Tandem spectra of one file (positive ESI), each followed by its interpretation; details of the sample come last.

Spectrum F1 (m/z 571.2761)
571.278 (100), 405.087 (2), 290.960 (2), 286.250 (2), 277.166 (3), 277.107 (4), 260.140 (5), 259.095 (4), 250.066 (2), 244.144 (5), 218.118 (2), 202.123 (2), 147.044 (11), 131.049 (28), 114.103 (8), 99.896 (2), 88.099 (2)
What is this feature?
No confident match or formula. RT 3.8 min.

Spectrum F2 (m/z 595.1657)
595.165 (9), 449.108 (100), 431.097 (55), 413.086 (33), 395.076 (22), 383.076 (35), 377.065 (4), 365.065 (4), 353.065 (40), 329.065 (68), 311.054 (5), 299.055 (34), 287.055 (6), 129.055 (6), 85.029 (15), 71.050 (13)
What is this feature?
Ion formula C27H31O15+; adduct and structure open. RT 3.9 min.
Peaks: m/z 71.050 C4H7O+; m/z 85.029 C4H5O2+; m/z 129.055 C6H9O3+; m/z 287.055 C15H11O6+; m/z 299.055 C16H11O6+; m/z 311.054 C17H11O6+; m/z 329.065 C17H13O7+; m/z 353.065 C19H13O7+; m/z 383.076 C20H15O8+; m/z 413.086 C21H17O9+; m/z 431.097 C21H19O10+; m/z 449.108 C21H21O11+; m/z 595.165 precursor

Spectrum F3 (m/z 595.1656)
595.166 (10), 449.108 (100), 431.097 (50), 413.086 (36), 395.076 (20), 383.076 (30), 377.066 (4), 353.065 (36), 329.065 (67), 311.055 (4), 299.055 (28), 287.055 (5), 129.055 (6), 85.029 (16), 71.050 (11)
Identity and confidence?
Ion formula C27H31O15+; adduct and structure open. RT 3.9 min.
Peaks: m/z 71.050 C4H7O+; m/z 85.029 C4H5O2+; m/z 129.055 C6H9O3+; m/z 287.055 C15H11O6+; m/z 299.055 C16H11O6+; m/z 311.055 C17H11O6+; m/z 329.065 C17H13O7+; m/z 353.065 C19H13O7+; m/z 383.076 C20H15O8+; m/z 413.086 C21H17O9+; m/z 431.097 C21H19O10+; m/z 449.108 C21H21O11+; m/z 595.166 precursor

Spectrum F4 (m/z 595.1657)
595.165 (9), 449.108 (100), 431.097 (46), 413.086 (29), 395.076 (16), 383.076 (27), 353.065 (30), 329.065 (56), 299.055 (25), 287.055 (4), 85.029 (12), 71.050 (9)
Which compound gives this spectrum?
Ion formula C27H31O15+; adduct and structure open. RT 3.9 min.
Peaks: m/z 71.050 C4H7O+; m/z 85.029 C4H5O2+; m/z 287.055 C15H11O6+; m/z 299.055 C16H11O6+; m/z 329.065 C17H13O7+; m/z 353.065 C19H13O7+; m/z 383.076 C20H15O8+; m/z 413.086 C21H17O9+; m/z 431.097 C21H19O10+; m/z 449.108 C21H21O11+; m/z 595.165 precursor

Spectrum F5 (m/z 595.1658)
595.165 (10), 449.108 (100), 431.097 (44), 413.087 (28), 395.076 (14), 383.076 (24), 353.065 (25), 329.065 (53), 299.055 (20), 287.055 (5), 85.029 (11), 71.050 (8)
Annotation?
Ion formula C27H31O15+; adduct and structure open. RT 3.9 min.
Peaks: m/z 71.050 C4H7O+; m/z 85.029 C4H5O2+; m/z 287.055 C15H11O6+; m/z 299.055 C16H11O6+; m/z 329.065 C17H13O7+; m/z 353.065 C19H13O7+; m/z 383.076 C20H15O8+; m/z 413.087 C21H17O9+; m/z 431.097 C21H19O10+; m/z 449.108 C21H21O11+; m/z 595.165 precursor

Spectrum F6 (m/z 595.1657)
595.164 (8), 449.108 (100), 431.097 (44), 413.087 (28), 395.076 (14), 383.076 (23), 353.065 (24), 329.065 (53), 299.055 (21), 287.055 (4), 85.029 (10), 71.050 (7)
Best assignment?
Ion formula C27H31O15+; adduct and structure open. RT 3.9 min.
Peaks: m/z 71.050 C4H7O+; m/z 85.029 C4H5O2+; m/z 287.055 C15H11O6+; m/z 299.055 C16H11O6+; m/z 329.065 C17H13O7+; m/z 353.065 C19H13O7+; m/z 383.076 C20H15O8+; m/z 413.087 C21H17O9+; m/z 431.097 C21H19O10+; m/z 449.108 C21H21O11+; m/z 595.164 precursor

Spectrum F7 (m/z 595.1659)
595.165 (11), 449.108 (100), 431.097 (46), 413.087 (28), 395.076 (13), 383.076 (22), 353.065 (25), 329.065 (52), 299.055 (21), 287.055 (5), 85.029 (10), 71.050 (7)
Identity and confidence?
Ion formula C27H31O15+; adduct and structure open. RT 3.9 min.
Peaks: m/z 71.050 C4H7O+; m/z 85.029 C4H5O2+; m/z 287.055 C15H11O6+; m/z 299.055 C16H11O6+; m/z 329.065 C17H13O7+; m/z 353.065 C19H13O7+; m/z 383.076 C20H15O8+; m/z 413.087 C21H17O9+; m/z 431.097 C21H19O10+; m/z 449.108 C21H21O11+; m/z 595.165 precursor

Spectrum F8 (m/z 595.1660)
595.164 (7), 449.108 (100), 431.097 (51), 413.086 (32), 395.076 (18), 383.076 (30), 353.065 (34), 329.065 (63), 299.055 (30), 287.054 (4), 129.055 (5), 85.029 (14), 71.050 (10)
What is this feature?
Ion formula C27H31O15+; adduct and structure open. RT 3.9 min.
Peaks: m/z 71.050 C4H7O+; m/z 85.029 C4H5O2+; m/z 129.055 C6H9O3+; m/z 287.054 C15H11O6+; m/z 299.055 C16H11O6+; m/z 329.065 C17H13O7+; m/z 353.065 C19H13O7+; m/z 383.076 C20H15O8+; m/z 413.086 C21H17O9+; m/z 431.097 C21H19O10+; m/z 449.108 C21H21O11+; m/z 595.164 precursor

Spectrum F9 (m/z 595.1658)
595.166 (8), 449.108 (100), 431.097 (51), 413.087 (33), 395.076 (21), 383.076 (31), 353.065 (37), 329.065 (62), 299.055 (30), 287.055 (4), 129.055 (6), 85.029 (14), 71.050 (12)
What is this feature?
Ion formula C27H31O15+; adduct and structure open. RT 4.0 min.
Peaks: m/z 71.050 C4H7O+; m/z 85.029 C4H5O2+; m/z 129.055 C6H9O3+; m/z 287.055 C15H11O6+; m/z 299.055 C16H11O6+; m/z 329.065 C17H13O7+; m/z 353.065 C19H13O7+; m/z 383.076 C20H15O8+; m/z 413.087 C21H17O9+; m/z 431.097 C21H19O10+; m/z 449.108 C21H21O11+; m/z 595.166 precursor

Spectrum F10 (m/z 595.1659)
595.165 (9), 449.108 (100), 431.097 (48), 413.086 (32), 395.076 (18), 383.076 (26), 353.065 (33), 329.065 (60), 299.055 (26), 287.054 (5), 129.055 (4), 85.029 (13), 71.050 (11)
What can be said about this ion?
Ion formula C27H31O15+; adduct and structure open. RT 4.0 min.
Peaks: m/z 71.050 C4H7O+; m/z 85.029 C4H5O2+; m/z 129.055 C6H9O3+; m/z 287.054 C15H11O6+; m/z 299.055 C16H11O6+; m/z 329.065 C17H13O7+; m/z 353.065 C19H13O7+; m/z 383.076 C20H15O8+; m/z 413.086 C21H17O9+; m/z 431.097 C21H19O10+; m/z 449.108 C21H21O11+; m/z 595.165 precursor

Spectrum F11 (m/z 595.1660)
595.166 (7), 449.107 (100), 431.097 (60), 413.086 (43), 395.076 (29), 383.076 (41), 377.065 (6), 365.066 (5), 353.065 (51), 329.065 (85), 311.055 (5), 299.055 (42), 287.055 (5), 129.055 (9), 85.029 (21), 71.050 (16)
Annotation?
Ion formula C27H31O15+; adduct and structure open. RT 4.0 min.
Peaks: m/z 71.050 C4H7O+; m/z 85.029 C4H5O2+; m/z 129.055 C6H9O3+; m/z 287.055 C15H11O6+; m/z 299.055 C16H11O6+; m/z 311.055 C17H11O6+; m/z 329.065 C17H13O7+; m/z 353.065 C19H13O7+; m/z 383.076 C20H15O8+; m/z 413.086 C21H17O9+; m/z 431.097 C21H19O10+; m/z 449.107 C21H21O11+; m/z 595.166 precursor

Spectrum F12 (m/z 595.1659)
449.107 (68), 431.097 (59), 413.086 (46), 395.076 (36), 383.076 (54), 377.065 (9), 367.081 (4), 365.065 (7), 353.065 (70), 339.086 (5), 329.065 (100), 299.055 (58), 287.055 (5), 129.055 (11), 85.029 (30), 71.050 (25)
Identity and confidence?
Ion formula C27H31O15+; adduct and structure open. RT 4.0 min.
Peaks: m/z 71.050 C4H7O+; m/z 85.029 C4H5O2+; m/z 129.055 C6H9O3+; m/z 287.055 C15H11O6+; m/z 299.055 C16H11O6+; m/z 329.065 C17H13O7+; m/z 339.086 C19H15O6+; m/z 353.065 C19H13O7+; m/z 367.081 C20H15O7+; m/z 383.076 C20H15O8+; m/z 413.086 C21H17O9+; m/z 431.097 C21H19O10+; m/z 449.107 C21H21O11+

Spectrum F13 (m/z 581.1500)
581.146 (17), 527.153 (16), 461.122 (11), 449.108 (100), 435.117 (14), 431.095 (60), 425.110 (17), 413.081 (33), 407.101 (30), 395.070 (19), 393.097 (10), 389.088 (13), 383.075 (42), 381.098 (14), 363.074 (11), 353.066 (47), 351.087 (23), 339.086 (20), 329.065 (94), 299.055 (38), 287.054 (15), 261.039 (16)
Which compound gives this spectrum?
Ion formula C26H29O15+; adduct and structure open. RT 4.0 min.
Peaks: m/z 261.039 C13H9O6+; m/z 287.054 C15H11O6+; m/z 299.055 C16H11O6+; m/z 329.065 C17H13O7+; m/z 339.086 C19H15O6+; m/z 351.087 C20H15O6+; m/z 353.066 C19H13O7+; m/z 381.098 C21H17O7+; m/z 383.075 C20H15O8+; m/z 389.088 C19H17O9+; m/z 425.110 C19H21O11+; m/z 449.108 C21H21O11+; m/z 581.146 precursor

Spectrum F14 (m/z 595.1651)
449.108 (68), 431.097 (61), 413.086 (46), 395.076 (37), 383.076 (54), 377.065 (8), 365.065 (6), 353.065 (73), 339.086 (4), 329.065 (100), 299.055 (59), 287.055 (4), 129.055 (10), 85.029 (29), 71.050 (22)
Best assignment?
Ion formula C27H31O15+; adduct and structure open. RT 4.0 min.
Peaks: m/z 71.050 C4H7O+; m/z 85.029 C4H5O2+; m/z 129.055 C6H9O3+; m/z 287.055 C15H11O6+; m/z 299.055 C16H11O6+; m/z 329.065 C17H13O7+; m/z 339.086 C19H15O6+; m/z 353.065 C19H13O7+; m/z 383.076 C20H15O8+; m/z 413.086 C21H17O9+; m/z 431.097 C21H19O10+; m/z 449.108 C21H21O11+

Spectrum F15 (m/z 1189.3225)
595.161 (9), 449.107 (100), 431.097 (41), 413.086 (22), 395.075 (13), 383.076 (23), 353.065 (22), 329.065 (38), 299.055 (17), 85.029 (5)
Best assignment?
Ion formula C54H61O30+; adduct and structure open. RT 4.0 min.
Candidates for C27H30O15 [2M+H]+, with the chance of each: 2''-O-rhamnosylisoorietin, CC1OC(OC2C(c3c(O)cc4oc(-c5ccc(O)c(O)c5)cc(=O)c4c3O)OC(CO)C(O)C2O)C(O)C(O)C1O 0.08; Orientin 2''-O-rhamnoside, CC1OC(OC2C(c3c(O)cc(O)c4c(=O)cc(-c5ccc(O)c(O)c5)oc34)OC(CO)C(O)C2O)C(O)C(O)C1O 0.06; CC1OC(OC2C(c3c(O)cc(O)c4c(=O)c(O)c(-c5ccc(O)cc5)oc34)OC(CO)C(O)C2O)C(O)C(O)C1O 0.04; something else 0.82
Peaks: m/z 85.029 C4H5O2+; m/z 299.055 C16H11O6+; m/z 329.065 C17H13O7+; m/z 353.065 C19H13O7+; m/z 383.076 C20H15O8+; m/z 395.075 C21H15O8+; m/z 413.086 C21H17O9+; m/z 431.097 C21H19O10+; m/z 449.107 C21H21O11+

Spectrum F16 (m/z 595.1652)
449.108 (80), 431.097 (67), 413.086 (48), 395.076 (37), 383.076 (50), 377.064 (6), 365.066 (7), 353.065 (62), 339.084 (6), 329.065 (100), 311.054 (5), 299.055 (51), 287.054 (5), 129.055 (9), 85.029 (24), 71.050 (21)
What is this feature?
Ion formula C27H31O15+; adduct and structure open. RT 4.0 min.
Peaks: m/z 71.050 C4H7O+; m/z 85.029 C4H5O2+; m/z 129.055 C6H9O3+; m/z 287.054 C15H11O6+; m/z 299.055 C16H11O6+; m/z 311.054 C17H11O6+; m/z 329.065 C17H13O7+; m/z 353.065 C19H13O7+; m/z 383.076 C20H15O8+; m/z 413.086 C21H17O9+; m/z 431.097 C21H19O10+; m/z 449.108 C21H21O11+

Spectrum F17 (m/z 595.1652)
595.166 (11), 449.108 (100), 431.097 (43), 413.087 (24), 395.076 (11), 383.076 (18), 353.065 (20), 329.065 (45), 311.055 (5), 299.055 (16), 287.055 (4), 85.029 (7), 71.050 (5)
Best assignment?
Ion formula C27H31O15+; adduct and structure open. RT 4.1 min.
Peaks: m/z 71.050 C4H7O+; m/z 85.029 C4H5O2+; m/z 287.055 C15H11O6+; m/z 299.055 C16H11O6+; m/z 311.055 C17H11O6+; m/z 329.065 C17H13O7+; m/z 353.065 C19H13O7+; m/z 383.076 C20H15O8+; m/z 413.087 C21H17O9+; m/z 431.097 C21H19O10+; m/z 449.108 C21H21O11+; m/z 595.166 precursor

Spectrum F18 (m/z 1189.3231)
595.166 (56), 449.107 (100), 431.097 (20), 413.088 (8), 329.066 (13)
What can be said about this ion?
Ion formula C54H61O30+; adduct and structure open. RT 4.1 min.
Peaks: m/z 329.066 C17H13O7+; m/z 413.088 C21H17O9+; m/z 431.097 C21H19O10+; m/z 449.107 C21H21O11+

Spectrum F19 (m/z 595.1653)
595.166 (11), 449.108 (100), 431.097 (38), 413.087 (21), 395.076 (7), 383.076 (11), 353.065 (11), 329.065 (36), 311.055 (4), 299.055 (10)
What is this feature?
Ion formula C27H31O15+; adduct and structure open. RT 4.1 min.
Peaks: m/z 299.055 C16H11O6+; m/z 311.055 C17H11O6+; m/z 329.065 C17H13O7+; m/z 353.065 C19H13O7+; m/z 383.076 C20H15O8+; m/z 413.087 C21H17O9+; m/z 431.097 C21H19O10+; m/z 449.108 C21H21O11+; m/z 595.166 precursor

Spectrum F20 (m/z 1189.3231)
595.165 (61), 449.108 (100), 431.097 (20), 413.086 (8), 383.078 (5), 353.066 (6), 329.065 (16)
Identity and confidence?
Ion formula C54H61O30+; adduct and structure open. RT 4.1 min.
Peaks: m/z 329.065 C17H13O7+; m/z 353.066 C19H13O7+; m/z 383.078 C20H15O8+; m/z 413.086 C21H17O9+; m/z 431.097 C21H19O10+; m/z 449.108 C21H21O11+

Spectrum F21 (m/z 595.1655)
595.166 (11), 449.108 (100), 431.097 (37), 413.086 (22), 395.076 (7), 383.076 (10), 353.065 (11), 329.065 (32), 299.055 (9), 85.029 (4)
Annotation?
Ion formula C27H31O15+; adduct and structure open. RT 4.1 min.
Peaks: m/z 85.029 C4H5O2+; m/z 299.055 C16H11O6+; m/z 329.065 C17H13O7+; m/z 353.065 C19H13O7+; m/z 383.076 C20H15O8+; m/z 413.086 C21H17O9+; m/z 431.097 C21H19O10+; m/z 449.108 C21H21O11+; m/z 595.166 precursor

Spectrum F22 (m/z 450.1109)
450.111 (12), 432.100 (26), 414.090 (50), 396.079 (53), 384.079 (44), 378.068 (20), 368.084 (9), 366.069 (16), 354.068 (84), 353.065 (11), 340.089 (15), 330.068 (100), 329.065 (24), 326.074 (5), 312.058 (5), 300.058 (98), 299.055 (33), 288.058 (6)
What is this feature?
Formula only (level 4): ion C21H14F2N7O3+; adduct uncertain. RT 4.1 min.
Peaks: m/z 340.089 C18H12F2N3O2+; m/z 354.068 C18H10F2N3O3+ (C3H4N4 lost); m/z 366.069 C19H10F2N3O3+ (C2H4N4 lost); m/z 368.084 C19H12F2N3O3+ (C2H2N4 lost); m/z 414.090 C21H10F2N7O+ (2 H2O lost); m/z 432.100 C21H12F2N7O2+ (H2O lost); m/z 450.111 precursor

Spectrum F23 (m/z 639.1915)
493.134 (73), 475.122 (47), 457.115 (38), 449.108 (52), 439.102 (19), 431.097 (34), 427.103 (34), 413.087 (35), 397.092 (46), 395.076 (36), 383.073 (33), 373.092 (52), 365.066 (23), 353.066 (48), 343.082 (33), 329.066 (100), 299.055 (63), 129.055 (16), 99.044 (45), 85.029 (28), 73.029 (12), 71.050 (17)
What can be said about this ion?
Likely formula C29H34O16 ([M+H]+, ion C29H35O16+). Class: Flavonoids. RT 4.1 min.
Peaks: m/z 71.050 C4H7O+; m/z 73.029 C3H5O2+; m/z 85.029 C4H5O2+; m/z 99.044 C5H7O2+; m/z 129.055 C6H9O3+; m/z 299.055 C16H11O6+; m/z 329.066 C17H13O7+; m/z 343.082 C18H15O7+; m/z 353.066 C19H13O7+; m/z 373.092 C19H17O8+; m/z 397.092 C21H17O8+; m/z 413.087 C21H17O9+; m/z 427.103 C22H19O9+; m/z 431.097 C21H19O10+; m/z 449.108 C21H21O11+; m/z 457.115 C23H21O10+; m/z 475.122 C23H23O11+; m/z 493.134 C23H25O12+

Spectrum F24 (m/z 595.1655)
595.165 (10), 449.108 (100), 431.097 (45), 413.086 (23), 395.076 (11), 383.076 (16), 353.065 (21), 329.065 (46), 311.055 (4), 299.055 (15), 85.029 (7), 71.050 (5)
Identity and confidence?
Ion formula C27H31O15+; adduct and structure open. RT 4.1 min.
Peaks: m/z 71.050 C4H7O+; m/z 85.029 C4H5O2+; m/z 299.055 C16H11O6+; m/z 311.055 C17H11O6+; m/z 329.065 C17H13O7+; m/z 353.065 C19H13O7+; m/z 383.076 C20H15O8+; m/z 413.086 C21H17O9+; m/z 431.097 C21H19O10+; m/z 449.108 C21H21O11+; m/z 595.165 precursor

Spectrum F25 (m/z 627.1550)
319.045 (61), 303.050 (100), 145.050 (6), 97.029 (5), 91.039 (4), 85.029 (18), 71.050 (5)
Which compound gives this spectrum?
Ion formula C27H31O17+; adduct and structure open. Class: Flavonoids. RT 4.1 min.
Peaks: m/z 71.050 C4H7O+; m/z 85.029 C4H5O2+; m/z 91.039 C3H7O3+; m/z 97.029 C5H5O2+; m/z 145.050 C6H9O4+; m/z 303.050 C15H11O7+; m/z 319.045 C15H11O8+

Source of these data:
Organism or sample type: Senegalia roemeriana
MS platform: Orbitrap Fusion
Study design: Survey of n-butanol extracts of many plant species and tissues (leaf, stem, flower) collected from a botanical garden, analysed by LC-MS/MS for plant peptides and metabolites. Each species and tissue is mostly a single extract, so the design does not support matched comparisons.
Setting: botanical garden, adult live plants
Project: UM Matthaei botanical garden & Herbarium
